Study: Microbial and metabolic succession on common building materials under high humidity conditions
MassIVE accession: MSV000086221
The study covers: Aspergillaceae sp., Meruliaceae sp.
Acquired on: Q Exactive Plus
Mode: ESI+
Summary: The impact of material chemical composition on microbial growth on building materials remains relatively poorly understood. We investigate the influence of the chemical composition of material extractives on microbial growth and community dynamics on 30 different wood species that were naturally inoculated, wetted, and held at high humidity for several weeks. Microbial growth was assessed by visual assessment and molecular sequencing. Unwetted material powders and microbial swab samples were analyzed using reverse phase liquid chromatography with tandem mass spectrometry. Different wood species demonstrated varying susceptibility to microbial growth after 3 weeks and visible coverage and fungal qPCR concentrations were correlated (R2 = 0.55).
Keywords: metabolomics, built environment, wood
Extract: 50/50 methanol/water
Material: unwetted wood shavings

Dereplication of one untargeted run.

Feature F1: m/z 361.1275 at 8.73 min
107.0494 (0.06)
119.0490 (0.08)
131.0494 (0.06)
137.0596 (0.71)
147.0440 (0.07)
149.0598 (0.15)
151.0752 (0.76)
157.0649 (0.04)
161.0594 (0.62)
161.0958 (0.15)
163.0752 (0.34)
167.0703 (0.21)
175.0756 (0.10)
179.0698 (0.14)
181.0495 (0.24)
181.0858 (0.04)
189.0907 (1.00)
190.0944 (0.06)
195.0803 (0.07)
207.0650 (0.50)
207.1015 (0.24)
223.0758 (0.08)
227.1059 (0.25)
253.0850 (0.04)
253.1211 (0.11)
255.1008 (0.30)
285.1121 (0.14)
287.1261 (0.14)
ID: Composition C19H21O7+; not identified further.
Assigned peaks: 107.0494 C7H7O+ | 119.0490 C8H7O+ | 131.0494 C9H7O+ | 137.0596 C8H9O2+ | 147.0440 C9H7O2+ | 149.0598 C9H9O2+ | 151.0752 C9H11O2+ | 161.0594 C10H9O2+ | 161.0958 C11H13O+ | 163.0752 C10H11O2+ | 167.0703 C9H11O3+ | 175.0756 C11H11O2+ | 179.0698 C10H11O3+ | 181.0495 C9H9O4+ | 189.0907 C12H13O2+ | 195.0803 C14H11O+ | 207.0650 C11H11O4+ | 207.1015 C12H15O3+ | 223.0758 C15H11O2+ | 227.1059 C15H15O2+ | 253.1211 C17H17O2+ | 255.1008 C16H15O3+ | 285.1121 C17H17O4+ (loss of C2H4O3)

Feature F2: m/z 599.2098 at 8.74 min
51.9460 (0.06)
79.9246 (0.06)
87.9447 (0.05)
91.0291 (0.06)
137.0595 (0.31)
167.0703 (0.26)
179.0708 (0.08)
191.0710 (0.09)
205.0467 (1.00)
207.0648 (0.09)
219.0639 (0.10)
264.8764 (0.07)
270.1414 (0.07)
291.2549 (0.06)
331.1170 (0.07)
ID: Likely formula C29H36O12 ([M+Na]+, ion C29H36NaO12+). Another ion of the same compound would help confirm this.
Assigned peaks: 137.0595 C8H9O2+ | 167.0703 C9H11O3+ | 179.0708 C10H11O3+ | 191.0710 C11H11O3+ | 205.0467 C9H10NaO4+ | 207.0648 C11H11O4+ | 219.0639 C12H11O4+ | 331.1170 C18H19O6+

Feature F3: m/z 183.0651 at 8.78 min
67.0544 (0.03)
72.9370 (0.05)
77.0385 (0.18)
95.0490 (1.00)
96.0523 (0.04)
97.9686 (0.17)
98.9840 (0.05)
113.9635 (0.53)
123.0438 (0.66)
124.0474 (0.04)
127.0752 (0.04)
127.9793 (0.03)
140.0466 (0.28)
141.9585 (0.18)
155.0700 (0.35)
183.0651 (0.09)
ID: Composition C9H11O4+; not identified further. Likely class: Phenols. May be an in-source fragment.
Assigned peaks: 77.0385 C6H5+ | 95.0490 C6H7O+ (loss of C3H4O3) | 123.0438 C7H7O2+ (loss of C2H4O2) | 127.0752 C7H11O2+ (loss of C2O2) | 140.0466 C7H8O3+• | 155.0700 C8H11O3+ (loss of CO) | 183.0651 C9H11O4+ (precursor)

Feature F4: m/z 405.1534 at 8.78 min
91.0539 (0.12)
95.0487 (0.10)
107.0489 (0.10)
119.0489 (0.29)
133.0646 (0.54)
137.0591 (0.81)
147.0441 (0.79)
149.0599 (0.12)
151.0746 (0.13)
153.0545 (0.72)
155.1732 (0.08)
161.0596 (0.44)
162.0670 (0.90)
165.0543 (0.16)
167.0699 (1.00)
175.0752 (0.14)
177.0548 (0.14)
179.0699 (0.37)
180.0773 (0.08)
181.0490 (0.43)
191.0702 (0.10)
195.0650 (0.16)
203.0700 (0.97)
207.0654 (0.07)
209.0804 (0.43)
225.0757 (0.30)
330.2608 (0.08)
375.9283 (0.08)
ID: Composition C21H25O8+; not identified further.
Assigned peaks: 91.0539 C7H7+ | 95.0487 C6H7O+ | 107.0489 C7H7O+ | 119.0489 C8H7O+ | 133.0646 C9H9O+ | 137.0591 C8H9O2+ | 147.0441 C9H7O2+ | 149.0599 C9H9O2+ | 151.0746 C9H11O2+ | 153.0545 C8H9O3+ | 161.0596 C10H9O2+ | 162.0670 C10H10O2+• | 165.0543 C9H9O3+ | 167.0699 C9H11O3+ | 175.0752 C11H11O2+ | 177.0548 C10H9O3+ | 179.0699 C10H11O3+ | 181.0490 C9H9O4+ | 191.0702 C11H11O3+ | 195.0650 C10H11O4+ | 203.0700 C12H11O3+ | 207.0654 C11H11O4+ | 209.0804 C11H13O4+ | 225.0757 C11H13O5+

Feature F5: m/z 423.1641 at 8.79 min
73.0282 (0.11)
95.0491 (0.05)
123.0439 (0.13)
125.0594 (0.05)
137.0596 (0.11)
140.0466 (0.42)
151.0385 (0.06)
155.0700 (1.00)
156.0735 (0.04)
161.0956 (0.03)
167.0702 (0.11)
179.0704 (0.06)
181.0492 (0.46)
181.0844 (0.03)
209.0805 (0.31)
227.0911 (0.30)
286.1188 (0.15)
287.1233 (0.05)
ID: Likely formula C21H26O9 ([M+H]+, ion C21H27O9+).
Ranked candidates for C21H26O9 [M+H]+: COc1cc(C(O)C(CO)Oc2c(OC)cc(C(=O)CCO)cc2OC)ccc1O: 34% | something else: 66%
Assigned peaks: 73.0282 C3H5O2+ | 95.0491 C6H7O+ | 123.0439 C7H7O2+ | 125.0594 C7H9O2+ | 137.0596 C8H9O2+ | 140.0466 C7H8O3+• | 151.0385 C8H7O3+ | 155.0700 C8H11O3+ | 167.0702 C9H11O3+ | 179.0704 C10H11O3+ | 181.0492 C9H9O4+ | 209.0805 C11H13O4+ | 227.0911 C11H15O5+ | 286.1188 C17H18O4+•

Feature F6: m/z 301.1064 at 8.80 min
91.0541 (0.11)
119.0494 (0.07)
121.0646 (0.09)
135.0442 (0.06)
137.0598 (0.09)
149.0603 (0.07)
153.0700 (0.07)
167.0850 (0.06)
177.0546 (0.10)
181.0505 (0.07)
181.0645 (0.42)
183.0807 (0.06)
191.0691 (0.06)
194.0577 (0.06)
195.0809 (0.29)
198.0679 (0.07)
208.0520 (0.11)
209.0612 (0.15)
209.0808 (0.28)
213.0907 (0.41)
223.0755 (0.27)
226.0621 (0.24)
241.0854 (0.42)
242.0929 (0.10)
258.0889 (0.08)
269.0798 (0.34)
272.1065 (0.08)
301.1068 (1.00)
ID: Likely formula C17H16O5 ([M+H]+, ion C17H17O5+).
Assigned peaks: 91.0541 C7H7+ | 119.0494 C8H7O+ | 121.0646 C8H9O+ | 135.0442 C8H7O2+ | 137.0598 C8H9O2+ | 149.0603 C9H9O2+ | 153.0700 C12H9+ | 167.0850 C13H11+ | 177.0546 C10H9O3+ | 181.0645 C13H9O+ | 183.0807 C13H11O+ | 191.0691 C11H11O3+ | 194.0577 C10H10O4+• | 195.0809 C14H11O+ | 198.0679 C13H10O2+• | 208.0520 C14H8O2+• | 209.0808 C11H13O4+ (loss of C6H4O) | 213.0907 C14H13O2+ (loss of C3H4O3) | 223.0755 C15H11O2+ (loss of C2H6O3) | 226.0621 C14H10O3+• | 241.0854 C15H13O3+ (loss of C2H4O2) | 242.0929 C15H14O3+• | 258.0889 C15H14O4+• | 269.0798 C16H13O4+ (loss of CH4O) | 301.1068 C17H17O5+ (precursor)

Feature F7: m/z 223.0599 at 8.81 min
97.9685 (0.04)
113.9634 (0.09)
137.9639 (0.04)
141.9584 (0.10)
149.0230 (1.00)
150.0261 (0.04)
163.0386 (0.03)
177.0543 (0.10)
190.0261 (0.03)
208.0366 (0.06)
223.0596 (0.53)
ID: Likely formula C11H10O5 ([M+H]+, ion C11H11O5+).
Ranked candidates for C11H10O5 [M+H]+: ethyl 2-(1,3-benzodioxol-5-yl)-2-oxoacetate, CCOC(=O)C(=O)c1ccc2c(c1)OCO2: 5% | 2-(2-oxopropoxycarbonyl)benzoic acid, CC(=O)COC(=O)c1ccccc1C(=O)O: 4% | 2-(oxiran-2-ylmethoxycarbonyl)benzoic acid, O=C(O)c1ccccc1C(=O)OCC1CO1: 3% | something else: 88%
Assigned peaks: 149.0230 C8H5O3+ (loss of C3H6O2) | 177.0543 C10H9O3+ (loss of CH2O2) | 223.0596 C11H11O5+ (precursor)

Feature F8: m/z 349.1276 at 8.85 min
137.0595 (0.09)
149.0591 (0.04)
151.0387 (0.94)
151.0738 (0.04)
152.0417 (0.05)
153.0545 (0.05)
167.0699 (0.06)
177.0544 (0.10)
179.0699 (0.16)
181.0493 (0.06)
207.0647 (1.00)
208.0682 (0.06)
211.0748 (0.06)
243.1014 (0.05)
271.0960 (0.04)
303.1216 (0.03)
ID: Composition C18H21O7+; not identified further.
Assigned peaks: 137.0595 C8H9O2+ | 149.0591 C9H9O2+ | 151.0387 C8H7O3+ | 153.0545 C8H9O3+ | 167.0699 C9H11O3+ | 177.0544 C10H9O3+ | 179.0699 C10H11O3+ | 181.0493 C9H9O4+ | 207.0647 C11H11O4+ | 211.0748 C14H11O2+ | 243.1014 C15H15O3+ | 271.0960 C16H15O4+ (loss of C2H6O3)

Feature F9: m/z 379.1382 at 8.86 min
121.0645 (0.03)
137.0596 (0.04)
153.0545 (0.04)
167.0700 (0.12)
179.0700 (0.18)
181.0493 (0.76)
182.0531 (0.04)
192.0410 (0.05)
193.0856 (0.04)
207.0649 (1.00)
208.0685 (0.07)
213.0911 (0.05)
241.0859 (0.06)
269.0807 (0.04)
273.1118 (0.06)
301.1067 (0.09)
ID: Composition C19H23O8+; not identified further.
Assigned peaks: 153.0545 C8H9O3+ | 167.0700 C9H11O3+ | 179.0700 C10H11O3+ | 181.0493 C9H9O4+ | 207.0649 C11H11O4+ | 213.0911 C14H13O2+ | 241.0859 C15H13O3+ | 273.1118 C16H17O4+ | 301.1067 C17H17O5+ (loss of C2H6O3)

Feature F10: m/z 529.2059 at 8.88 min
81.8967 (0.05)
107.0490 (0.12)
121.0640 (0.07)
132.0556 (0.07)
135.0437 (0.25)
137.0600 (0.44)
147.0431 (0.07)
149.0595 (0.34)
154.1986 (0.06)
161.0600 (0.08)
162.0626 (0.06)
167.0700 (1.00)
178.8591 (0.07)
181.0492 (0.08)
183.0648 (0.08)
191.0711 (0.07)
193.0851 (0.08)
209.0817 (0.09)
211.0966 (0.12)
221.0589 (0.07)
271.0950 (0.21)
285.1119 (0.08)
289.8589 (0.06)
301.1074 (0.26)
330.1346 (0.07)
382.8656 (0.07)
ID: Composition C28H33O10+; not identified further.
Assigned peaks: 107.0490 C7H7O+ | 121.0640 C8H9O+ | 135.0437 C8H7O2+ | 137.0600 C8H9O2+ | 147.0431 C9H7O2+ | 149.0595 C9H9O2+ | 161.0600 C10H9O2+ | 167.0700 C9H11O3+ | 181.0492 C9H9O4+ | 183.0648 C9H11O4+ | 193.0851 C11H13O3+ | 211.0966 C11H15O4+ | 221.0589 C15H9O2+ | 271.0950 C16H15O4+ | 285.1119 C17H17O4+ | 301.1074 C17H17O5+

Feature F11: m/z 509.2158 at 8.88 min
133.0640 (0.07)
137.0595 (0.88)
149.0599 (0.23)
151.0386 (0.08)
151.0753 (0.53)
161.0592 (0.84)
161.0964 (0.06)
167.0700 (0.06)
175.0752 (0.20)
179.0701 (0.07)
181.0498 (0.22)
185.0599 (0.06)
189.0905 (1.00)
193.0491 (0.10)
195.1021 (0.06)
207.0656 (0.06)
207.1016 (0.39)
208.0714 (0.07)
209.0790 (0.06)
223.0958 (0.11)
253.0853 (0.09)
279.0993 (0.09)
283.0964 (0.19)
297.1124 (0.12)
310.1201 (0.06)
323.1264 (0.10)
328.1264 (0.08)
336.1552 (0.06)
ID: Composition C29H33O8+; not identified further.
Assigned peaks: 133.0640 C9H9O+ | 137.0595 C8H9O2+ | 149.0599 C9H9O2+ | 151.0386 C8H7O3+ | 151.0753 C9H11O2+ | 161.0592 C10H9O2+ | 161.0964 C11H13O+ | 167.0700 C9H11O3+ | 175.0752 C11H11O2+ | 179.0701 C10H11O3+ | 181.0498 C9H9O4+ | 185.0599 C12H9O2+ | 189.0905 C12H13O2+ | 193.0491 C10H9O4+ | 195.1021 C11H15O3+ | 207.0656 C11H11O4+ | 207.1016 C12H15O3+ | 223.0958 C12H15O4+ | 253.0853 C16H13O3+ | 283.0964 C17H15O4+ | 297.1124 C18H17O4+ | 323.1264 C20H19O4+

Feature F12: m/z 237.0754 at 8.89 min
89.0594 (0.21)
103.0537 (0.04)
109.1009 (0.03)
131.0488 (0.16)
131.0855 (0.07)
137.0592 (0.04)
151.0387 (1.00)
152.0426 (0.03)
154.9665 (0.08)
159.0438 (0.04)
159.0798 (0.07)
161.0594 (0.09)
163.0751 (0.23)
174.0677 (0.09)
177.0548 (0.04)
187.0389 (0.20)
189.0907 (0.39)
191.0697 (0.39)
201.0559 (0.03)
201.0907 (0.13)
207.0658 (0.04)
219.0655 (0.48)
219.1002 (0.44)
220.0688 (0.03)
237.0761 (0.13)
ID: Likely formula C12H12O5 ([M+H]+, ion C12H13O5+).
Assigned peaks: 89.0594 C4H9O2+ | 131.0488 C9H7O+ | 131.0855 C10H11+ | 137.0592 C8H9O2+ | 151.0387 C8H7O3+ (loss of C4H6O2) | 159.0438 C10H7O2+ (loss of C2H6O3) | 159.0798 C11H11O+ (loss of CH2O4) | 161.0594 C10H9O2+ (loss of C2H4O3) | 163.0751 C10H11O2+ (loss of C2H2O3) | 187.0389 C11H7O3+ (loss of CH6O2) | 191.0697 C11H11O3+ (loss of CH2O2) | 219.0655 C12H11O4+ (loss of H2O) | 237.0761 C12H13O5+ (precursor)

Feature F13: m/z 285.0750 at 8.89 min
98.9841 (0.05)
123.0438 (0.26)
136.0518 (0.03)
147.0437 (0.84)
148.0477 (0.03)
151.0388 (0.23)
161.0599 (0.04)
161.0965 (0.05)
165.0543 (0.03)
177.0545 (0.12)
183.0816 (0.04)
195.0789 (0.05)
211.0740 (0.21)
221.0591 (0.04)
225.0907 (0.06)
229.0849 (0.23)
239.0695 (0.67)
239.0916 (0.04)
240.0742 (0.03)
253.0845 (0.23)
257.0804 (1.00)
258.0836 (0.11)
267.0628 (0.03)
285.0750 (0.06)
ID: Composition C16H13O5+; not identified further. May be an in-source fragment.
Assigned peaks: 123.0438 C7H7O2+ | 147.0437 C9H7O2+ | 151.0388 C8H7O3+ | 161.0599 C10H9O2+ | 177.0545 C10H9O3+ | 221.0591 C15H9O2+ (loss of CH2O2 + H2O) | 229.0849 C14H13O3+ (loss of C2O2) | 239.0695 C15H11O3+ (loss of CH2O2) | 257.0804 C15H13O4+ (loss of CO) | 285.0750 C16H13O5+ (precursor)

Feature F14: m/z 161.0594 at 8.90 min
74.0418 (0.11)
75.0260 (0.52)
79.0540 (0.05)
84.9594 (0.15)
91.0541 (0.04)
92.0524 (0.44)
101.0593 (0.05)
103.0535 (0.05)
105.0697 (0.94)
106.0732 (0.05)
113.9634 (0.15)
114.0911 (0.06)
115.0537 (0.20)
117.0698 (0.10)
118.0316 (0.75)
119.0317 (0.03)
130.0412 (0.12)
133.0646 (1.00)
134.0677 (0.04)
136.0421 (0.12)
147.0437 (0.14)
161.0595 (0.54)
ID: Composition C10H9O2+; not identified further.
Assigned peaks: 79.0540 C6H7+ (loss of C4H2O2) | 103.0535 C8H7+ (loss of C2H2O2) | 105.0697 C8H9+ (loss of C2O2) | 115.0537 C9H7+ (loss of CH2O2) | 117.0698 C9H9+ (loss of CO2) | 130.0412 C9H6O+• | 133.0646 C9H9O+ (loss of CO) | 147.0437 C9H7O2+ (loss of CH2) | 161.0595 C10H9O2+ (precursor)

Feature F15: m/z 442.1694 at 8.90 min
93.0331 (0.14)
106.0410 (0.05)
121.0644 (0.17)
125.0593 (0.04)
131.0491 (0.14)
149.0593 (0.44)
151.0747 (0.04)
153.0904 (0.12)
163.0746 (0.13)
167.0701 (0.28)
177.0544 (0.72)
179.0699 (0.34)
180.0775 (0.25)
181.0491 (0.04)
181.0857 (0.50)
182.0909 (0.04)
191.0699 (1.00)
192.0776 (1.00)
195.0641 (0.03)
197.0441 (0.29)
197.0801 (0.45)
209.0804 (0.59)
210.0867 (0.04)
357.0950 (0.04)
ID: Likely formula C20H24O10 ([M+NH4]+, ion C20H28NO10+).
Ranked candidates for C20H24O10 [M+NH4]+: COc1cc(C(O)C(CO)Oc2c(OC)cc(C(=O)O)cc2OC)cc(OC)c1O (in silico): 12% | something else: 88%
Assigned peaks: 93.0331 C6H5O+ | 121.0644 C8H9O+ | 125.0593 C7H9O2+ | 131.0491 C9H7O+ | 149.0593 C9H9O2+ | 151.0747 C9H11O2+ | 153.0904 C9H13O2+ | 163.0746 C10H11O2+ | 167.0701 C9H11O3+ | 177.0544 C10H9O3+ | 179.0699 C10H11O3+ | 180.0775 C10H12O3+• | 181.0491 C9H9O4+ | 181.0857 C10H13O3+ | 191.0699 C11H11O3+ | 192.0776 C11H12O3+• | 197.0441 C9H9O5+ | 197.0801 C10H13O4+ | 209.0804 C11H13O4+ | 357.0950 C19H17O7+ (loss of CH11NO3)

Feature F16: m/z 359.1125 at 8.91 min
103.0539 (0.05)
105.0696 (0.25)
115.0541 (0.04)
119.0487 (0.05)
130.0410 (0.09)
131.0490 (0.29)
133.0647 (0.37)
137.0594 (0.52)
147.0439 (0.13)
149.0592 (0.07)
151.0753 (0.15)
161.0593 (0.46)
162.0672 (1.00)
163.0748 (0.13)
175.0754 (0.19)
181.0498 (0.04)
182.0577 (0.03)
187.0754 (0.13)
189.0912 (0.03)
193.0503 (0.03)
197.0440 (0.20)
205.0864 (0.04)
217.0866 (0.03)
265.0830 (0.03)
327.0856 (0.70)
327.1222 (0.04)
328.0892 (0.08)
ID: Likely formula C19H18O7 ([M+H]+, ion C19H19O7+).
Ranked candidates for C19H20O8 [M+H-H2O]+: COC(=O)c1cc(OC)c2c(c1)OC(c1ccc(O)c(OC)c1)C(CO)O2: 18% | something else: 82%
Assigned peaks: 103.0539 C8H7+ | 105.0696 C8H9+ | 119.0487 C8H7O+ | 131.0490 C9H7O+ | 133.0647 C9H9O+ | 137.0594 C8H9O2+ | 147.0439 C9H7O2+ | 149.0592 C9H9O2+ | 151.0753 C9H11O2+ | 161.0593 C10H9O2+ | 162.0672 C10H10O2+• | 163.0748 C10H11O2+ | 175.0754 C11H11O2+ | 181.0498 C9H9O4+ | 187.0754 C12H11O2+ | 197.0440 C9H9O5+ | 205.0864 C12H13O3+ | 327.0856 C18H15O6+ (loss of CH4O)

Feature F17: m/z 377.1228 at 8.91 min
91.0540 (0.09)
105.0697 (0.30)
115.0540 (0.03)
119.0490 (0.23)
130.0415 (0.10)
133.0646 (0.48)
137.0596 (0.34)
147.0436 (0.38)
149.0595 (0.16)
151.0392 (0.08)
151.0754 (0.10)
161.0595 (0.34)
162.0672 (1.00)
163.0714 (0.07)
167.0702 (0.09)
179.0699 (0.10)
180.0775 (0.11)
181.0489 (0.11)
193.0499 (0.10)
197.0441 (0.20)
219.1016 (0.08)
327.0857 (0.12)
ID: Likely formula C19H20O8 ([M+H]+, ion C19H21O8+).
Ranked candidates: COC(=O)c1cc(OC)c2c(c1)OC(c1ccc(O)c(OC)c1)C(CO)O2 as [M+H]+: 14% | COc1cc(C(O)C(CO)Oc2c(OC)cc(C(=O)O)cc2OC)ccc1O as [M+H-H2O]+: 4% | something else: 82%
Assigned peaks: 91.0540 C7H7+ | 105.0697 C8H9+ | 119.0490 C8H7O+ | 133.0646 C9H9O+ | 137.0596 C8H9O2+ | 147.0436 C9H7O2+ | 149.0595 C9H9O2+ | 151.0392 C8H7O3+ | 151.0754 C9H11O2+ | 161.0595 C10H9O2+ | 162.0672 C10H10O2+• | 167.0702 C9H11O3+ | 179.0699 C10H11O3+ | 180.0775 C10H12O3+• | 181.0489 C9H9O4+ | 193.0499 C10H9O4+ | 197.0441 C9H9O5+ | 219.1016 C13H15O3+ | 327.0857 C18H15O6+ (loss of CH6O2)

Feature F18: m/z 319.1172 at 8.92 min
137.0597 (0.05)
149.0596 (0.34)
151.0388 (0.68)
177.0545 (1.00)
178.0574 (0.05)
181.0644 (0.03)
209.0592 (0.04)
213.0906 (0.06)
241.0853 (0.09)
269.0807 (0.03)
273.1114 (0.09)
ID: Likely formula C17H18O6 ([M+H]+, ion C17H19O6+).
Ranked candidates for C17H18O6 [M+H]+: COc1cc(C(=O)C(CO)c2ccc(O)c(OC)c2)ccc1O: 41% | Erone, COc1cc(C(=O)C(CO)Oc2ccccc2OC)ccc1O: 18% | COc1ccc(C(=O)C(O)Cc2ccc(O)c(OC)c2)c(O)c1: 7% | COc1ccc(O)c(C(=O)C(CO)c2ccc(OC)c(O)c2)c1: 4% | something else: 30%
Assigned peaks: 137.0597 C8H9O2+ | 149.0596 C9H9O2+ | 151.0388 C8H7O3+ | 177.0545 C10H9O3+ | 213.0906 C14H13O2+ | 241.0853 C15H13O3+ (loss of C2H6O3) | 273.1114 C16H17O4+ (loss of CH2O2)

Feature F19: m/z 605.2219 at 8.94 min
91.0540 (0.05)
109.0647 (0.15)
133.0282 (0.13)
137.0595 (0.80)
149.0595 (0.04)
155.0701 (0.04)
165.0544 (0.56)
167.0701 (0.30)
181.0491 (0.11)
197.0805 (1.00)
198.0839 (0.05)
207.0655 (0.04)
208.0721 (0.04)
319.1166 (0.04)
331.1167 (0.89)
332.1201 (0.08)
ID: Likely formula C30H36O13 ([M+H]+, ion C30H37O13+).
Assigned peaks: 91.0540 C7H7+ | 109.0647 C7H9O+ | 133.0282 C8H5O2+ | 137.0595 C8H9O2+ | 149.0595 C9H9O2+ | 155.0701 C8H11O3+ | 165.0544 C9H9O3+ | 167.0701 C9H11O3+ | 181.0491 C9H9O4+ | 197.0805 C10H13O4+ | 207.0655 C11H11O4+ | 319.1166 C17H19O6+ | 331.1167 C18H19O6+

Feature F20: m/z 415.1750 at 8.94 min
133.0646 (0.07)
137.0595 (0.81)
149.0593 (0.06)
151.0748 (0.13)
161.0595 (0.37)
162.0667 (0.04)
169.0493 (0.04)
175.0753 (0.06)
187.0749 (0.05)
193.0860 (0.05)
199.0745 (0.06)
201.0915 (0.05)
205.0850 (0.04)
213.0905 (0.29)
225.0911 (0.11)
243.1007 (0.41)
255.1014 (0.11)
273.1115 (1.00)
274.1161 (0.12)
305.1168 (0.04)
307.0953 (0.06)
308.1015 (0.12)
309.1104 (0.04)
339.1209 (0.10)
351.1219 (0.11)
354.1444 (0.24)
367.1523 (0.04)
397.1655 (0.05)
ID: Composition C23H27O7+; not identified further.
Assigned peaks: 133.0646 C9H9O+ | 137.0595 C8H9O2+ | 149.0593 C9H9O2+ | 151.0748 C9H11O2+ | 161.0595 C10H9O2+ | 175.0753 C11H11O2+ | 187.0749 C12H11O2+ | 193.0860 C11H13O3+ | 199.0745 C13H11O2+ | 201.0915 C13H13O2+ | 205.0850 C12H13O3+ | 213.0905 C14H13O2+ | 225.0911 C15H13O2+ | 243.1007 C15H15O3+ | 255.1014 C16H15O3+ | 273.1115 C16H17O4+ | 305.1168 C20H17O3+ | 339.1209 C20H19O5+ (loss of C3H8O2) | 351.1219 C21H19O5+ (loss of C2H8O2) | 354.1444 C21H22O5+• | 397.1655 C23H25O6+ (loss of H2O)

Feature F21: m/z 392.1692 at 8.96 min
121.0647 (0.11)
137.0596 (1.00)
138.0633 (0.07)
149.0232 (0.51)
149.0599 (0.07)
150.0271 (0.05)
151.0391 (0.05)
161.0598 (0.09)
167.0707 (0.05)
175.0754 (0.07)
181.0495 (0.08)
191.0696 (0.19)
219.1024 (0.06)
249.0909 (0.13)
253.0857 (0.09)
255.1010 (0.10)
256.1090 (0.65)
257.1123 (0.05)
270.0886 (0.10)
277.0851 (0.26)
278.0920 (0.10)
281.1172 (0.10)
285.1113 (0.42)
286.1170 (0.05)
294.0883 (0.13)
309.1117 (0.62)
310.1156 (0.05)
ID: Likely formula C20H22O7 ([M+NH4]+, ion C20H26NO7+).
Assigned peaks: 121.0647 C8H9O+ | 137.0596 C8H9O2+ | 149.0232 C8H5O3+ | 149.0599 C9H9O2+ | 151.0391 C8H7O3+ | 161.0598 C10H9O2+ | 167.0707 C9H11O3+ | 175.0754 C11H11O2+ | 181.0495 C9H9O4+ | 191.0696 C11H11O3+ | 249.0909 C17H13O2+ | 255.1010 C16H15O3+ | 256.1090 C16H16O3+• | 270.0886 C16H14O4+• | 277.0851 C18H13O3+ | 281.1172 C18H17O3+ | 285.1113 C17H17O4+ | 294.0883 C18H14O4+• | 309.1117 C19H17O4+ (loss of CH9NO3)

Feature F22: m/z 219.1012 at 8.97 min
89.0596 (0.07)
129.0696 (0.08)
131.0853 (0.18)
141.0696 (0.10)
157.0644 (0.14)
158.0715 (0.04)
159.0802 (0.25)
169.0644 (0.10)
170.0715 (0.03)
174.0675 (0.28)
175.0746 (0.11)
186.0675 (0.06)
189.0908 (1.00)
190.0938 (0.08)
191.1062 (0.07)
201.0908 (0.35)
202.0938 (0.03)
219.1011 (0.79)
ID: Composition C13H15O3+; not identified further. May be an in-source fragment.
Assigned peaks: 129.0696 C10H9+ (loss of C3H6O3) | 131.0853 C10H11+ (loss of C3H4O3) | 141.0696 C11H9+ (loss of C2H6O3) | 157.0644 C11H9O+ (loss of C2H6O2) | 159.0802 C11H11O+ (loss of C2H4O2) | 169.0644 C12H9O+ (loss of CH6O2) | 174.0675 C11H10O2+• | 175.0746 C11H11O2+ (loss of C2H4O) | 189.0908 C12H13O2+ (loss of CH2O) | 191.1062 C12H15O2+ (loss of CO) | 201.0908 C13H13O2+ (loss of H2O) | 219.1011 C13H15O3+ (precursor)
